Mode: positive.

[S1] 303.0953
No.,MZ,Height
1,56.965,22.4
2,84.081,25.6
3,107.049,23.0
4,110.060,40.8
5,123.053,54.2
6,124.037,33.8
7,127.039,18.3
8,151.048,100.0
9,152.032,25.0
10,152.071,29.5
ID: C13H16N2NaO5+; most likely C13H16N2O5 as [M+Na]+. No structure assigned. Collision energy 50.
Annotated peaks: m/z 84.081 C5H10N+; m/z 107.049 C7H7O+ (C6H9N2NaO4 lost); m/z 110.060 C6H8NO+ (C7H8NNaO4 lost); m/z 123.053 C4H8N2NaO+ (C9H8O4 lost); m/z 124.037 C4H7NNaO2+ (C9H9NO3 lost); m/z 127.039 C6H7O3+ (C7H9N2NaO2 lost); m/z 151.048 C5H8N2NaO2+ (C8H8O3 lost); m/z 152.032 C5H7NNaO3+ (C8H9NO2 lost); m/z 152.071 C8H10NO2+ (C5H6NNaO3 lost)

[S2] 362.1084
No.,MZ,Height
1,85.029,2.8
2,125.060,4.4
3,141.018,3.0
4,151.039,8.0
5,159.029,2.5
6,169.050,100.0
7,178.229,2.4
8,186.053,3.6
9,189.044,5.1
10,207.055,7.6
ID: C14H20NO10+; most likely C14H16O10 as [M+NH4]+. No structure assigned. Collision energy 20.
Annotated peaks: m/z 125.060 C7H9O2+; m/z 151.039 C8H7O3+; m/z 169.050 C8H9O4+ (C6H11NO6 lost)

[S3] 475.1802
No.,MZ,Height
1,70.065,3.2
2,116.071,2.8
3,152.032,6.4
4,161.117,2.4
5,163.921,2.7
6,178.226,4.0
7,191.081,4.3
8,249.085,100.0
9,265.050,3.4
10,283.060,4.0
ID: The ion is C20H28N4NaO8+. Class: Carboxylic acids and derivatives. Collision energy 50.
Annotated peaks: m/z 152.032 C5H7NNaO3+; m/z 191.081 C10H11N2O2+; m/z 249.085 C10H14N2NaO4+

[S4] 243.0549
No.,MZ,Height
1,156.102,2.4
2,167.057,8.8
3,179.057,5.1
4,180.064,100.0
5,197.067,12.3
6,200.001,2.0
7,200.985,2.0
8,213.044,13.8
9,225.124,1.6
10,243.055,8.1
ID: Ion formula probably C8H11N4O3S+. Collision energy 20.
Annotated peaks: m/z 167.057 C6H7N4O2+ (C2H4OS lost); m/z 179.057 C7H7N4O2+ (CH4OS lost); m/z 180.064 C7H8N4O2+•; m/z 197.067 C7H9N4O3+ (CH2S lost); m/z 213.044 C7H9N4O2S+ (CH2O lost); m/z 243.055 precursor

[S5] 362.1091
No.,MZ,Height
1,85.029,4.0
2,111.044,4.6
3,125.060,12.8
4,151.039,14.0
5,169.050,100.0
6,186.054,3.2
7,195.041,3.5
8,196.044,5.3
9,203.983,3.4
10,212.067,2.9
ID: C14H20NO10+; most likely C14H16O10 as [M+NH4]+. No structure assigned. Collision energy 25.
Annotated peaks: m/z 111.044 C6H7O2+; m/z 125.060 C7H9O2+; m/z 151.039 C8H7O3+; m/z 169.050 C8H9O4+ (C6H11NO6 lost)

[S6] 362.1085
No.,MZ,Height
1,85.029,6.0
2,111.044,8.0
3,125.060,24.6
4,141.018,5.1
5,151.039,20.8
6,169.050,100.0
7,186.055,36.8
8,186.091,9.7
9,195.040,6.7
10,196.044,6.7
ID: The ion is C14H20NO10+. Collision energy 30.
Annotated peaks: m/z 85.029 C4H5O2+; m/z 111.044 C6H7O2+; m/z 125.060 C7H9O2+; m/z 141.018 C6H5O4+; m/z 151.039 C8H7O3+; m/z 169.050 C8H9O4+ (C6H11NO6 lost); m/z 186.055 C11H8NO2+ (C3H12O8 lost); m/z 186.091 C12H12NO+ (C2H8O9 lost)

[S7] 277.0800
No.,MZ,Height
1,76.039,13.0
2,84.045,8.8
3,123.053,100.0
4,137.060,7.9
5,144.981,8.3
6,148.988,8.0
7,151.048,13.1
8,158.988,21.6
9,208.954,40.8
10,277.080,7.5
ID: C11H14N2NaO5+; most likely C11H14N2O5 as [M+Na]+. No structure assigned. Class: Carboxylic acids and derivatives. Collision energy 40.
Annotated peaks: m/z 76.039 C2H6NO2+; m/z 84.045 C4H6NO+ (C7H8NNaO4 lost); m/z 123.053 C4H8N2NaO+ (C7H6O4 lost); m/z 137.060 C8H9O2+ (C3H5N2NaO3 lost); m/z 151.048 C5H8N2NaO2+ (C6H6O3 lost); m/z 277.080 precursor

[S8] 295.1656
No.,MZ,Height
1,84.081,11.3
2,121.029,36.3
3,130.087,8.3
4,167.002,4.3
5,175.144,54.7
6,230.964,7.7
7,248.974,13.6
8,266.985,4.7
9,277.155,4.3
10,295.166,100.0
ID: C15H23N2O4+; most likely C15H22N2O4 as [M+H]+. No structure assigned. Collision energy 25.
Annotated peaks: m/z 84.081 C5H10N+; m/z 121.029 C7H5O2+ (C8H18N2O2 lost); m/z 130.087 C6H12NO2+ (C9H11NO2 lost); m/z 175.144 C8H19N2O2+ (C7H4O2 lost); m/z 277.155 C15H21N2O3+ (H2O lost); m/z 295.166 precursor

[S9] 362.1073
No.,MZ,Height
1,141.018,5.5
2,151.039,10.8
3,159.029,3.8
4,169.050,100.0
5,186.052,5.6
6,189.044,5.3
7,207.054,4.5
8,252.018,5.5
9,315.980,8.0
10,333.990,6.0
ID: C14H20NO10+; most likely C14H16O10 as [M+NH4]+. No structure assigned. Collision energy 20.
Annotated peaks: m/z 141.018 C6H5O4+; m/z 151.039 C8H7O3+; m/z 169.050 C8H9O4+ (C6H11NO6 lost)

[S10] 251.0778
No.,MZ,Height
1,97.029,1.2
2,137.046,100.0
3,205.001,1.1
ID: C10H11N4O4+; most likely C10H10N4O4 as [M+H]+. No structure assigned. Collision energy 20.
Annotated peaks: m/z 137.046 C5H5N4O+ (C5H6O3 lost)
Possible structures for C10H10N4O4 [M+H]+ (probability): O=c1[nH]cnc2c1ncn2C1OC(CO)=CC1O: 7%; 3-hydroxy-5-(6-oxo-1H-purin-9-yl)oxolane-2-carbaldehyde, O=CC1OC(n2cnc3c(O)ncnc32)CC1O (in silico): 3%; other: 90%

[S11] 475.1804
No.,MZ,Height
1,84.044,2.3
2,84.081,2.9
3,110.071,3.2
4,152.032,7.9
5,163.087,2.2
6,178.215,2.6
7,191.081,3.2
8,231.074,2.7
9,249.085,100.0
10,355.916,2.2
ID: The ion is C20H28N4NaO8+. Class: Carboxylic acids and derivatives. Collision energy 50.
Annotated peaks: m/z 152.032 C5H7NNaO3+; m/z 249.085 C10H14N2NaO4+

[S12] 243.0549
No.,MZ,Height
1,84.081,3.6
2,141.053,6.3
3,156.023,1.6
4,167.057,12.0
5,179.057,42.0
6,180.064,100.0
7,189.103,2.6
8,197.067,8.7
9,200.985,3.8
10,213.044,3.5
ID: Ion formula probably C8H11N4O3S+. Collision energy 30.
Annotated peaks: m/z 167.057 C6H7N4O2+ (C2H4OS lost); m/z 179.057 C7H7N4O2+ (CH4OS lost); m/z 180.064 C7H8N4O2+•; m/z 197.067 C7H9N4O3+ (CH2S lost)

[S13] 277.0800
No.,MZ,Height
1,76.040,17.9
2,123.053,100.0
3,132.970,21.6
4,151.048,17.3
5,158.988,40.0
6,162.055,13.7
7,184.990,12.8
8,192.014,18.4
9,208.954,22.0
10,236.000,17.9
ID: C11H14N2NaO5+; most likely C11H14N2O5 as [M+Na]+. No structure assigned. Class: Carboxylic acids and derivatives. Collision energy 40.
Annotated peaks: m/z 76.040 C2H6NO2+; m/z 123.053 C4H8N2NaO+ (C7H6O4 lost); m/z 151.048 C5H8N2NaO2+ (C6H6O3 lost); m/z 162.055 C9H8NO2+ (C2H6NNaO3 lost); m/z 192.014 C6H5N2NaO4+•

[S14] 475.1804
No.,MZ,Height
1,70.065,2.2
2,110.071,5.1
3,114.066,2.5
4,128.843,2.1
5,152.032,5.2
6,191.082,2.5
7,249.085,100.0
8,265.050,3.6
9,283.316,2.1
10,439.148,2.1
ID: The ion is C20H28N4NaO8+. Class: Carboxylic acids and derivatives. Collision energy 50.
Annotated peaks: m/z 110.071 C5H8N3+; m/z 152.032 C5H7NNaO3+; m/z 249.085 C10H14N2NaO4+

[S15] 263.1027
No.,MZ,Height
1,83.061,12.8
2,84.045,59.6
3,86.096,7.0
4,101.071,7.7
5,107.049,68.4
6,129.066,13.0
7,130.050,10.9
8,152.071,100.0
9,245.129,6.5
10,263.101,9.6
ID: The ion is C13H15N2O4+. Class: Carboxylic acids and derivatives. Collision energy 30.
Annotated peaks: m/z 83.061 C4H7N2+ (C9H8O4 lost); m/z 84.045 C4H6NO+ (C9H9NO3 lost); m/z 101.071 C4H9N2O+ (C9H6O3 lost); m/z 107.049 C7H7O+ (C6H8N2O3 lost); m/z 129.066 C5H9N2O2+ (C8H6O2 lost); m/z 130.050 C5H8NO3+ (C8H7NO lost); m/z 152.071 C8H10NO2+ (C5H5NO2 lost); m/z 263.101 precursor

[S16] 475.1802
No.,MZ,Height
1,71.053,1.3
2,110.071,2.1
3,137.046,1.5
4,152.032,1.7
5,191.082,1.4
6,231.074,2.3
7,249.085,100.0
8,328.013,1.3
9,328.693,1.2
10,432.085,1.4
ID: The ion is C20H28N4NaO8+. Class: Carboxylic acids and derivatives. Collision energy 40.
Annotated peaks: m/z 249.085 C10H14N2NaO4+

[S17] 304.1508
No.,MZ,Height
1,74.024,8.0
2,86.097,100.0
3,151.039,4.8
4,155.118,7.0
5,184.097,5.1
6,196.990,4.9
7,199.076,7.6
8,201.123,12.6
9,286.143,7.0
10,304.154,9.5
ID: C12H22N3O6+; most likely C12H21N3O6 as [M+H]+. No structure assigned. Collision energy 40.
Annotated peaks: m/z 74.024 C2H4NO2+; m/z 86.097 C5H12N+; m/z 151.039 C8H7O3+ (C4H15N3O3 lost); m/z 155.118 C8H15N2O+ (C4H7NO5 lost); m/z 184.097 C9H14NO3+ (C3H8N2O3 lost); m/z 201.123 C9H17N2O3+ (C3H5NO3 lost); m/z 304.154 precursor
Possible structures for C12H21N3O6 [M+H]+ (probability): Asp-Leu-Gly, CC(C)CC(NC(=O)C(N)CC(=O)O)C(=O)NCC(=O)O: 9%; Ile-Asp-Gly, CCC(C)C(N)C(=O)NC(CC(=O)O)C(=O)NCC(=O)O: 7%; Leu-Gly-Asp, CC(C)CC(N)C(=O)NCC(=O)NC(CC(=O)O)C(=O)O: 6%; Asp-Ile-Gly, CCC(C)C(NC(=O)C(N)CC(=O)O)C(=O)NCC(=O)O: 6%; other: 72%

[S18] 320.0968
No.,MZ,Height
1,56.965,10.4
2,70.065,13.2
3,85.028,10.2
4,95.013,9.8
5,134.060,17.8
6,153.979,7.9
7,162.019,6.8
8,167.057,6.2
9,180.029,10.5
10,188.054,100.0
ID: C11H15N5NaO5+; most likely C11H15N5O5 as [M+Na]+. No structure assigned. Class: Purine nucleosides. Collision energy 60.
Annotated peaks: m/z 70.065 C4H8N+; m/z 85.028 C4H5O2+; m/z 95.013 C5H3O2+; m/z 134.060 C8H8NO+ (C3H7N4NaO4 lost); m/z 167.057 C6H7N4O2+ (C5H8NNaO3 lost); m/z 180.029 C8H6NO4+ (C3H9N4NaO lost); m/z 188.054 C6H7N5NaO+ (C5H8O4 lost)
Possible structures for C11H15N5O5 [M+Na]+ (probability): 7-Methylguanosine, C[n+]1cn(C2OC(CO)C(O)C2O)c2nc(N)[n-]c(=O)c21: 13%; N2-Methylguanosine, CN=c1nc(O)c2ncn(C3OC(CO)C(O)C3O)c2[nH]1: 6%; other: 81%

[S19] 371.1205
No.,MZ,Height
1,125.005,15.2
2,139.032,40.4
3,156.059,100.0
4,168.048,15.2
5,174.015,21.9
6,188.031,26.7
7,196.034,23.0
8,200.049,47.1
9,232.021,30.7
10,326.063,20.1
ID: C15H23N4O3S2+; most likely C15H22N4O3S2 as [M+H]+. No structure assigned. Collision energy 30.
Annotated peaks: m/z 125.005 C6H5OS+; m/z 139.032 C6H7N2S+; m/z 156.059 C6H10N3S+; m/z 168.048 C8H10NOS+; m/z 174.015 C5H8N3S2+ (C10H15NO3 lost); m/z 188.031 C6H10N3S2+ (C9H13NO3 lost); m/z 200.049 C7H10N3O2S+ (C8H13NOS lost); m/z 232.021 C7H10N3O2S2+ (C8H13NO lost); m/z 326.063 C13H16N3O3S2+ (C2H7N lost)

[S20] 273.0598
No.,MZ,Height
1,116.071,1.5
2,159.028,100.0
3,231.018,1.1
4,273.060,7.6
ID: C10H10N4NaO4+; most likely C10H10N4O4 as [M+Na]+. No structure assigned. Collision energy 30.
Annotated peaks: m/z 159.028 C5H4N4NaO+ (C5H6O3 lost); m/z 273.060 precursor
Possible structures for C10H10N4O4 [M+Na]+ (probability): O=c1[nH]cnc2c1ncn2C1OC(CO)=CC1O: 12%; O=c1[nH]cnc2c1ncn2C1OC(CO)C2OC21: 8%; 3-hydroxy-5-(6-oxo-1H-purin-9-yl)oxolane-2-carbaldehyde, O=CC1OC(n2cnc3c(O)ncnc32)CC1O (in silico): 4%; other: 76%

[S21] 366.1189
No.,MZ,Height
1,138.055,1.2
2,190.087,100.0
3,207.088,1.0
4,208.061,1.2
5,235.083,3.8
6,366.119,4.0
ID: The ion is C17H20NO8+. Collision energy 25.
Annotated peaks: m/z 190.087 C11H12NO2+ (C6H8O6 lost); m/z 366.119 precursor

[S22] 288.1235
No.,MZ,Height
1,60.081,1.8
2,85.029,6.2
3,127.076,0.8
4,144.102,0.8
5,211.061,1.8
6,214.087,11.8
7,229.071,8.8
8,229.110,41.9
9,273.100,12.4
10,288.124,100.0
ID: The ion is C16H18NO4+. Collision energy 30.
Annotated peaks: m/z 60.081 C3H10N+; m/z 85.029 C4H5O2+; m/z 214.087 C13H12NO2+ (C3H6O2 lost); m/z 229.110 C14H15NO2+•; m/z 273.100 C15H15NO4+•; m/z 288.124 precursor

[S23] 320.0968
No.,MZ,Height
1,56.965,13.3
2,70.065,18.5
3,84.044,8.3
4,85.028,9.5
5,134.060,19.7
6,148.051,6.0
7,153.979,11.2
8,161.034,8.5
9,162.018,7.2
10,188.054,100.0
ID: C11H15N5NaO5+; most likely C11H15N5O5 as [M+Na]+. No structure assigned. Class: Purine nucleosides. Collision energy 60.
Annotated peaks: m/z 70.065 C4H8N+; m/z 84.044 C4H6NO+; m/z 85.028 C4H5O2+; m/z 134.060 C8H8NO+ (C3H7N4NaO4 lost); m/z 148.051 C7H6N3O+ (C4H9N2NaO4 lost); m/z 161.034 C8H5N2O2+ (C3H10N3NaO3 lost); m/z 188.054 C6H7N5NaO+ (C5H8O4 lost)
Possible structures for C11H15N5O5 [M+Na]+ (probability): 7-Methylguanosine, C[n+]1cn(C2OC(CO)C(O)C2O)c2nc(N)[n-]c(=O)c21: 13%; N2-Methylguanosine, CN=c1nc(O)c2ncn(C3OC(CO)C(O)C3O)c2[nH]1: 6%; other: 81%

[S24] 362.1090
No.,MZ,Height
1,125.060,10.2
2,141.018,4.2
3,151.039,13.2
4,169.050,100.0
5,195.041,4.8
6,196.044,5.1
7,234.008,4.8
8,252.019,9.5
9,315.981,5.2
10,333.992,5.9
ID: C14H20NO10+; most likely C14H16O10 as [M+NH4]+. No structure assigned. Collision energy 25.
Annotated peaks: m/z 125.060 C7H9O2+; m/z 141.018 C6H5O4+; m/z 151.039 C8H7O3+; m/z 169.050 C8H9O4+ (C6H11NO6 lost)

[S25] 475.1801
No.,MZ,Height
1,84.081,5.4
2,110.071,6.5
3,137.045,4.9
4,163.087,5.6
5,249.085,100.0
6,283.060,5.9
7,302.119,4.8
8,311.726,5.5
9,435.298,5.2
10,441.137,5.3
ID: The ion is C20H28N4NaO8+. Collision energy 50.
Annotated peaks: m/z 84.081 C5H10N+; m/z 110.071 C5H8N3+; m/z 163.087 C9H11N2O+; m/z 249.085 C10H14N2NaO4+

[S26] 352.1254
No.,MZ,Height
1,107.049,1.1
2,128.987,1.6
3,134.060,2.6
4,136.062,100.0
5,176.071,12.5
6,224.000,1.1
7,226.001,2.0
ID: C14H18N5O6+; most likely C14H17N5O6 as [M+H]+. No structure assigned. Collision energy 40.
Annotated peaks: m/z 136.062 C5H6N5+; m/z 176.071 C10H10NO2+ (C4H8N4O4 lost)

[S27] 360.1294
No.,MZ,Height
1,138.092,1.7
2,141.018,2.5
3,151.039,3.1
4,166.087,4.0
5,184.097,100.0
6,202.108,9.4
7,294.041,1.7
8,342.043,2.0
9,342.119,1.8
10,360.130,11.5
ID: C15H22NO9+; most likely C15H21NO9 as [M+H]+. No structure assigned. Class: Organooxygen compounds. Collision energy 25.
Annotated peaks: m/z 184.097 C9H14NO3+ (C6H8O6 lost); m/z 202.108 C9H16NO4+ (C6H6O5 lost); m/z 360.130 precursor

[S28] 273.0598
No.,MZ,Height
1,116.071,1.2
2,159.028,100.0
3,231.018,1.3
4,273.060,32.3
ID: C10H10N4NaO4+; most likely C10H10N4O4 as [M+Na]+. No structure assigned. Collision energy 25.
Annotated peaks: m/z 159.028 C5H4N4NaO+ (C5H6O3 lost); m/z 273.060 precursor
Possible structures for C10H10N4O4 [M+Na]+ (probability): O=c1[nH]cnc2c1ncn2C1OC(CO)=CC1O: 12%; O=c1[nH]cnc2c1ncn2C1OC(CO)C2OC21: 8%; 3-hydroxy-5-(6-oxo-1H-purin-9-yl)oxolane-2-carbaldehyde, O=CC1OC(n2cnc3c(O)ncnc32)CC1O (in silico): 4%; other: 76%

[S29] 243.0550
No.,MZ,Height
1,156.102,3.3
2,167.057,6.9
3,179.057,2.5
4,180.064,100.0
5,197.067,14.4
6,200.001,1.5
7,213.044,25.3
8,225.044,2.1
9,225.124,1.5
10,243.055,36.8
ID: Ion formula probably C8H11N4O3S+. Collision energy 15.
Annotated peaks: m/z 167.057 C6H7N4O2+ (C2H4OS lost); m/z 180.064 C7H8N4O2+•; m/z 197.067 C7H9N4O3+ (CH2S lost); m/z 213.044 C7H9N4O2S+ (CH2O lost); m/z 243.055 precursor

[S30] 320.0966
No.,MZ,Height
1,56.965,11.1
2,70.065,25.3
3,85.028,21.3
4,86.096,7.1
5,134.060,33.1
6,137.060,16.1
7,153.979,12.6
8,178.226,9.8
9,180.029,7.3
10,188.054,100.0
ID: C11H15N5NaO5+; most likely C11H15N5O5 as [M+Na]+. No structure assigned. Class: Purine nucleosides. Collision energy 60.
Annotated peaks: m/z 70.065 C4H8N+; m/z 85.028 C4H5O2+; m/z 86.096 C5H12N+; m/z 134.060 C8H8NO+ (C3H7N4NaO4 lost); m/z 137.060 C8H9O2+ (C3H6N5NaO3 lost); m/z 180.029 C8H6NO4+ (C3H9N4NaO lost); m/z 188.054 C6H7N5NaO+ (C5H8O4 lost)
Possible structures for C11H15N5O5 [M+Na]+ (probability): 7-Methylguanosine, C[n+]1cn(C2OC(CO)C(O)C2O)c2nc(N)[n-]c(=O)c21: 13%; N2-Methylguanosine, CN=c1nc(O)c2ncn(C3OC(CO)C(O)C3O)c2[nH]1: 6%; other: 81%

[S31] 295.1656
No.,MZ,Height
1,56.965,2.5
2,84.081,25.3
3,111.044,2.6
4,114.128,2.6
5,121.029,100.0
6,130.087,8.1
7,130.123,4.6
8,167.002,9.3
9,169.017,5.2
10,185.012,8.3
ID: C15H23N2O4+; most likely C15H22N2O4 as [M+H]+. No structure assigned. Collision energy 50.
Annotated peaks: m/z 84.081 C5H10N+; m/z 121.029 C7H5O2+ (C8H18N2O2 lost); m/z 130.087 C6H12NO2+ (C9H11NO2 lost); m/z 130.123 C7H16NO+ (C8H7NO3 lost)

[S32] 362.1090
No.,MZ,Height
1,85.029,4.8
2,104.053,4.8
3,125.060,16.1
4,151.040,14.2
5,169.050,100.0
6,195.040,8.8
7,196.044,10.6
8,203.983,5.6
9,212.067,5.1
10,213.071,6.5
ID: C14H20NO10+; most likely C14H16O10 as [M+NH4]+. No structure assigned. Collision energy 25.
Annotated peaks: m/z 85.029 C4H5O2+; m/z 125.060 C7H9O2+; m/z 151.040 C8H7O3+; m/z 169.050 C8H9O4+ (C6H11NO6 lost)

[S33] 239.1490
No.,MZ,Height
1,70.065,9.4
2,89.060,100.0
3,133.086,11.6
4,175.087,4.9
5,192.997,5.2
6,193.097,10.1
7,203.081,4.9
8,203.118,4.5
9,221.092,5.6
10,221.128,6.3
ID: C10H23O6+; most likely C10H22O6 as [M+H]+. No structure assigned. Collision energy 30.
Annotated peaks: m/z 89.060 C4H9O2+ (C6H14O4 lost); m/z 133.086 C6H13O3+ (C4H10O3 lost)
Possible structures for C10H22O6 [M+H]+ (probability): pentaethylene glycol, OCCOCCOCCOCCOCCO: 43%; other: 57%

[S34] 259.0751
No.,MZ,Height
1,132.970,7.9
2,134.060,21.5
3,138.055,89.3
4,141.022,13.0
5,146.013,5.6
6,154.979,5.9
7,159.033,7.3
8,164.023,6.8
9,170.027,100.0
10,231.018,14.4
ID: C10H15N2O4S+; most likely C10H14N2O4S as [M+H]+. No structure assigned. Collision energy 30.
Annotated peaks: m/z 132.970 C2HN2O3S+ (C8H14O lost); m/z 134.060 C8H8NO+ (C2H7NO3S lost); m/z 138.055 C7H8NO2+ (C3H7NO2S lost); m/z 141.022 C3H9O4S+ (C7H6N2 lost); m/z 170.027 C7H8NO2S+ (C3H7NO2 lost)

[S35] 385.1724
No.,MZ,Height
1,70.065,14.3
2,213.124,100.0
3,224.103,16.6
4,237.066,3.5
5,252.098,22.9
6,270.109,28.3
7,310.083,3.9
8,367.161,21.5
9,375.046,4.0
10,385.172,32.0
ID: C16H25N4O7+; most likely C16H24N4O7 as [M+H]+. No structure assigned. Collision energy 15.
Annotated peaks: m/z 70.065 C4H8N+; m/z 213.124 C10H17N2O3+ (C6H8N2O4 lost); m/z 224.103 C10H14N3O3+ (C6H11NO4 lost); m/z 252.098 C11H14N3O4+ (C5H11NO3 lost); m/z 270.109 C11H16N3O5+ (C5H9NO2 lost); m/z 367.161 C16H23N4O6+ (H2O lost); m/z 385.172 precursor
Possible structures for C16H24N4O7 [M+H]+ (probability): NC(CC(=O)O)C(=O)NCC(=O)N1CCCC1C(=O)N1CCCC1C(=O)O (in silico): 19%; other: 81%

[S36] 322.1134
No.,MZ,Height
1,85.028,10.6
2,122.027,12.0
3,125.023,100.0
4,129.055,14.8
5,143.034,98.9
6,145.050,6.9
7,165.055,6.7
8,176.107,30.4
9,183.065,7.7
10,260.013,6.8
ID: The ion is C12H20NO9+. Class: Organooxygen compounds. Collision energy 20.
Annotated peaks: m/z 85.028 C4H5O2+; m/z 125.023 C6H5O3+ (C6H15NO6 lost); m/z 129.055 C6H9O3+ (C6H11NO6 lost); m/z 143.034 C6H7O4+ (C6H13NO5 lost); m/z 145.050 C6H9O4+ (C6H11NO5 lost); m/z 165.055 C9H9O3+ (C3H11NO6 lost); m/z 176.107 C11H14NO+ (CH6O8 lost); m/z 183.065 C9H11O4+ (C3H9NO5 lost)

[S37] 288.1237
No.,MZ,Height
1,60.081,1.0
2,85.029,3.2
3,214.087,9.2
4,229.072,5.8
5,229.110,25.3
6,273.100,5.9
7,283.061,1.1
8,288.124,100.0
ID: The ion is C16H18NO4+. Collision energy 25.
Annotated peaks: m/z 85.029 C4H5O2+; m/z 214.087 C13H12NO2+ (C3H6O2 lost); m/z 229.110 C14H15NO2+•; m/z 273.100 C15H15NO4+•; m/z 288.124 precursor

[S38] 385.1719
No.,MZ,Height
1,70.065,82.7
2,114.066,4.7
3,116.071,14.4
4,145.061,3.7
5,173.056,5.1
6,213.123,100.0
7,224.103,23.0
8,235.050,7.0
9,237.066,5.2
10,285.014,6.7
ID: C16H25N4O7+; most likely C16H24N4O7 as [M+H]+. No structure assigned. Class: Polypeptides. Collision energy 30.
Annotated peaks: m/z 70.065 C4H8N+; m/z 114.066 C4H8N3O+; m/z 116.071 C5H10NO2+; m/z 173.056 C6H9N2O4+; m/z 213.123 C10H17N2O3+ (C6H8N2O4 lost); m/z 224.103 C10H14N3O3+ (C6H11NO4 lost); m/z 237.066 C14H9N2O2+ (C2H16N2O5 lost)
Possible structures for C16H24N4O7 [M+H]+ (probability): NC(CC(=O)O)C(=O)NCC(=O)N1CCCC1C(=O)N1CCCC1C(=O)O (in silico): 19%; other: 81%

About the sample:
Study organism: Homo sapiens
Data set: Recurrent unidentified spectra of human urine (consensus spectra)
